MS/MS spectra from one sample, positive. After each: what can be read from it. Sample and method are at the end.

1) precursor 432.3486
57.071:4 95.086:4[C7H11+] 120.081:100[C8H10N+] 150.068:4 151.075:16[C9H11O2+] 165.091:7 166.086:72[C9H12NO2+] 191.107:6[C12H15O2+] 414.350:12
ID: [M+H]+ of C27H45NO3; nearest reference CCCCCCCCCCCCCCCCCC(=O)NC(Cc1ccccc1)C(=O)O, or a close isomer. Branching and double-bond position are not determined by this spectrum. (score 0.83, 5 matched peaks). Retention 7.0 min.

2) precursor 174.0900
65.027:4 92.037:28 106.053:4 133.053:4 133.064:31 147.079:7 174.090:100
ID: Unknown. Retention 9.1 min.

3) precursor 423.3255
69.071:11[C5H9+] 81.070:34[C6H9+] 95.086:18[C7H11+] 107.086:9[C8H11+] 109.102:19[C8H13+] 121.101:9[C9H13+] 149.132:7[C11H17+] 165.091:100[C10H13O2+] 205.122:14[C13H17O2+] 423.320:9
ID: The ion is C29H43O2+. Likely class: Prenol lipids. Retention 7.5 min.
Ranked candidates: Vatiquinone, CC(C)=CCCC(C)=CCCC(C)=CCCC(C)(O)CCC1=C(C)C(=O)C(C)=C(C)C1=O as [M+H-H2O]+ 0.30 | CC(C)=CCCC(C)=CC=CC(C)=CCCC1(C)CCc2c(C)c(O)c(C)c(C)c2O1 as [M+H]+ 0.10 | other 0.60

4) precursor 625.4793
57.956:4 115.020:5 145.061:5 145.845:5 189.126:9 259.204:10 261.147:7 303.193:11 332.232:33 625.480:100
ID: Unknown. Retention 7.8 min.

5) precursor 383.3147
67.055:54[C5H7+] 69.071:32[C5H9+] 81.070:100[C6H9+] 83.086:34[C6H11+] 95.086:98[C7H11+] 97.102:42[C7H13+] 109.102:61[C8H13+] 111.117:17[C8H15+] 123.117:32[C9H15+] 137.132:14[C10H17+]
ID: The ion is C23H43O4+. Retention 7.1 min.

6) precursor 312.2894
57.071:16[C4H9+] 69.071:6[C5H9+] 71.086:10[C5H11+] 83.086:5[C6H11+] 85.102:4 97.101:5[C7H13+] 103.076:12[C5H11O2+] 109.102:4 117.091:8[C6H13O2+] 271.263:100[C17H35O2+]
ID: Ion formula probably C19H38NO2+. Retention 7.4 min.

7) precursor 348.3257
55.055:1[C4H7+] 67.055:1[C5H7+] 69.071:5[C5H9+] 81.070:2[C6H9+] 83.086:1[C6H11+] 84.081:2[C5H10N+] 86.097:13[C5H12N+] 95.086:3[C7H11+] 112.076:13[C6H10NO+] 348.326:100[C23H42NO+ precursor]
ID: The ion is C23H42NO+. Likely class: Piperidines. Retention 7.3 min.

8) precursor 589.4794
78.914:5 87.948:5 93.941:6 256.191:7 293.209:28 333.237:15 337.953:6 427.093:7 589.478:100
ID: Unassigned. Retention 8.2 min.

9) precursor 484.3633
67.055:63[C5H7+] 79.055:30[C6H7+] 81.070:100[C6H9+] 93.070:65[C7H9+] 95.086:79[C7H11+] 107.086:42[C8H11+] 109.102:47[C8H13+] 121.101:95[C9H13+] 135.117:49[C10H15+] 287.273:28[C21H35+]
ID: Ion C27H50NO6+, likely [M+NH4]+ of C27H46O6; structure open. Retention 7.2 min.
Ranked candidates for C27H46O6 [M+NH4]+: CCCCCC=CCC=CCCCCCCCC(CC(COC(C)=O)OC(C)=O)OC(C)=O (in silico) 0.06 | CC(=O)OCCC(CCCC1(C)C(C)CCC2(C)C(COC(C)=O)CCCC12)COC(C)=O (in silico) 0.03 | other 0.91

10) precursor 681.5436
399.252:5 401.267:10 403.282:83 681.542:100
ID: Unassigned. Retention 8.1 min.

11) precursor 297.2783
69.071:90[C5H9+] 81.070:73[C6H9+] 83.086:87[C6H11+] 95.086:74[C7H11+] 97.102:74[C7H13+] 121.101:70[C9H13+] 135.117:84[C10H15+] 149.132:63[C11H17+] 247.242:100[C18H31+] 265.252:64[C18H33O+]
ID: The ion is C19H37O2+. Likely class: Fatty Acyls. Retention 8.8 min.

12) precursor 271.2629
55.055:11[C4H7+] 57.071:51[C4H9+] 69.071:22[C5H9+] 71.086:30[C5H11+] 83.086:14[C6H11+] 85.102:15[C6H13+] 97.101:11[C7H13+] 103.076:35[C5H11O2+] 117.091:17[C6H13O2+] 271.263:100[C17H35O2+ precursor]
ID: Ion C17H35O2+, likely [M+H]+ of C17H34O2; structure open. Likely class: Fatty Acyls. Retention 7.4 min.
Ranked candidates for C17H34O2 [M+H]+: Methyl hexadecanoate, CCCCCCCCCCCCCCCC(=O)OC 0.38 | other 0.62

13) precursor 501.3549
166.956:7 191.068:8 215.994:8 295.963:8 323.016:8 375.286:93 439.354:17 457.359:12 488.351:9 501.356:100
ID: Unassigned. Retention 7.3 min.

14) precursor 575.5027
67.055:47[C5H7+] 69.071:57[C5H9+] 81.070:94[C6H9+] 95.086:100[C7H11+] 97.102:49[C7H13+] 109.101:68[C8H13+] 121.101:52[C9H13+] 135.117:65[C10H15+] 247.242:93[C18H31+] 265.252:77[C18H33O+]
ID: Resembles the [M+H-H2O]+ spectrum of DG 34:1 (m/z 577.5190); the precursor differs by -H2. Ion formula C37H67O4+. Treat the relationship as a lead only. Retention 8.8 min.

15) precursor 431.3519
57.071:33[C4H9+] 69.071:30[C5H9+] 81.071:41[C6H9+] 83.086:37[C6H11+] 95.086:54[C7H11+] 109.102:36[C8H13+] 123.117:27[C9H15+] 151.075:100[C9H11O2+] 217.121:32 431.353:35[C28H47O3+ precursor]
ID: The ion is C28H47O3+. Likely class: Prenol lipids. Retention 7.2 min.

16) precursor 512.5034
60.045:27[C2H6NO+] 81.070:14[C6H9+] 83.086:9[C6H11+] 95.086:18[C7H11+] 109.101:9[C8H13+] 242.248:38[C15H32NO+] 252.268:32[C17H34N+] 270.279:53[C17H36NO+] 284.294:11[C18H38NO+] 494.493:100[C32H64NO2+]
ID: Ion C32H66NO3+, likely [M+H]+ of C32H65NO3; structure open. Likely class: Sphingolipids. Retention 8.0 min.

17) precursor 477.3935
57.071:30[C4H9+] 71.086:42[C5H11+] 83.086:21[C6H11+] 97.102:22[C7H13+] 125.060:25[C7H9O2+] 127.076:52[C7H11O2+] 139.075:100[C8H11O2+] 417.373:23[C28H49O2+] 445.368:90[C29H49O3+] 477.398:45[C30H53O4+ precursor]
ID: The ion is C30H53O4+. Retention 7.2 min.

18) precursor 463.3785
57.071:37[C4H9+] 71.086:33[C5H11+] 85.102:23[C6H13+] 127.075:61[C7H11O2+] 139.075:100[C8H11O2+] 177.091:20[C11H13O2+] 347.330:21[C24H43O+] 417.372:22[C28H49O2+] 445.367:49[C29H49O3+] 463.379:37[C29H51O4+ precursor]
ID: The ion is C29H51O4+. Retention 7.4 min.

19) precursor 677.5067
59.061:19[C2H7N2+] 110.022:4[C3H5NNaO2+] 128.032:21[C3H7NNaO3+] 346.108:3 348.250:10[C19H35NNaO3+] 417.273:7[C22H38N2NaO4+] 435.284:24[C22H40N2NaO5+] 590.473:15 677.508:100[C37H70N2NaO7+ precursor]
ID: Ion C37H70N2NaO7+, likely [M+Na]+ of C37H70N2O7; structure open. Likely class: Carboxylic acids and derivatives. Retention 7.9 min.
Ranked candidates for C37H70N2O7 [M+Na]+: CC(C)CCCCCCCCCCCC(=O)OC(CCCCCCCCCCCC(C)C)CC(=O)NCC(=O)NC(CO)C(=O)O 0.44 | NAGlySer 15:0/17:0, CCCCCCCCCCCCCCC(=O)OC(CCCCCCCC)CCCCCCCC(=O)NCC(=O)NC(CO)C(=O)O 0.16 | CCCC(C)CCCCCCCCCC(CC(=O)NCC(=O)NC(CO)C(=O)O)OC(=O)CCCCCCCCCCCC(C)C 0.05 | other 0.35

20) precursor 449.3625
57.071:36[C4H9+] 71.086:26[C5H11+] 83.086:27[C6H11+] 95.086:26[C7H11+] 99.045:39[C5H7O2+] 125.060:31[C7H9O2+] 163.076:26[C10H11O2+] 403.356:100[C27H47O2+] 431.351:73[C28H47O3+] 449.364:69[C28H49O4+ precursor]
ID: The ion is C28H49O4+. Retention 7.3 min.

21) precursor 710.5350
81.071:15[C6H9+] 145.101:42[C11H13+] 147.117:15[C11H15+] 149.133:21[C11H17+] 309.257:100[C23H33+] 319.242:21[C24H31+] 337.253:58[C24H33O+] 355.263:75[C24H35O2+] 412.285:25[C26H38NO3+] 430.294:35[C26H40NO4+]
ID: Ion C44H72NO6+, likely [M+H]+ of C44H71NO6; structure open. Likely class: Steroids and steroid derivatives. Retention 7.6 min.
Ranked candidates for C44H71NO6 [M+H]+: CCCCCC=CCC=CCCCCCCCC(=O)OC1CCC2(C)C(CCC3C2CC(=O)C2(C)C(C(C)CCC(=O)NCC(=O)O)CCC32)C1 (in silico) 0.20 | other 0.80

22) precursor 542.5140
55.055:8[C4H7+] 60.045:19[C2H6NO+] 81.071:13[C6H9+] 95.086:13[C7H11+] 109.102:10[C8H13+] 252.269:45[C17H34N+] 270.279:38[C17H36NO+] 272.259:16[C16H34NO2+] 524.503:100[C33H66NO3+] 542.509:9[C33H68NO4+ precursor]
ID: Ion C33H68NO4+, likely [M+H]+ of C33H67NO4; structure open. Likely class: Sphingolipids. Retention 8.1 min.

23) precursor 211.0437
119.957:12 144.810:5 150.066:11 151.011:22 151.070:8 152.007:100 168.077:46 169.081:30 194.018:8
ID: Unknown. Retention 7.4 min.

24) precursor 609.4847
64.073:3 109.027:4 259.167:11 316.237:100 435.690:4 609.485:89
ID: No confident match or formula. Retention 8.7 min.

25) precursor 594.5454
69.071:42[C5H9+] 81.070:35[C6H9+] 83.086:39[C6H11+] 95.086:48[C7H11+] 97.102:42[C7H13+] 135.117:46[C10H15+] 149.133:36[C11H17+] 247.242:74[C18H31+] 265.252:100[C18H33O+] 297.279:89[C19H37O2+]
ID: The ion is C37H72NO4+. Likely class: Fatty Acyls. Retention 9.4 min.

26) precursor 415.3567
83.086:7[C6H11+] 97.102:8[C7H13+] 135.081:7[C9H11O+] 151.075:100[C9H11O2+] 177.091:62[C11H13O2+] 187.112:9[C13H15O+] 189.127:14[C13H17O+] 191.107:65[C12H15O2+] 205.122:51[C13H17O2+] 415.358:19[C28H47O2+ precursor]
ID: The ion is C28H47O2+. Retention 7.3 min.

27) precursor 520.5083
82.066:6[C5H8N+] 95.086:3 252.268:12[C17H34N+] 264.268:100[C18H34N+] 282.278:13 502.500:3 520.507:6[C34H66NO2+ precursor]
ID: Cer 18:1;O2/16:0, C34H67NO3, [M+H-H2O]+; ceramide by its class-specific fragments. Double-bond positions are not determined. Retention 8.4 min.

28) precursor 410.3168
81.071:32[C6H9+] 95.086:22[C7H11+] 107.086:13[C8H11+] 109.101:24[C8H13+] 150.068:20[C9H10O2+•] 151.075:100[C9H11O2+] 189.091:28[C12H13O2+] 191.107:30[C12H15O2+] 206.131:13[C13H18O2+•] 410.317:33[C28H42O2+ precursor]
ID: Precursor ion composition C28H42O2+; no structure assigned. Retention 7.4 min.

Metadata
Organism: Homo sapiens
Acquired on: Q Exactive
Treatment: anti-inflammatory diet
Material: feces
Time: visit T2
Clinical group: rheumatoid arthritis
Method: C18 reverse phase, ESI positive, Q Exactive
Extract: methanol-water (1:1)
Project: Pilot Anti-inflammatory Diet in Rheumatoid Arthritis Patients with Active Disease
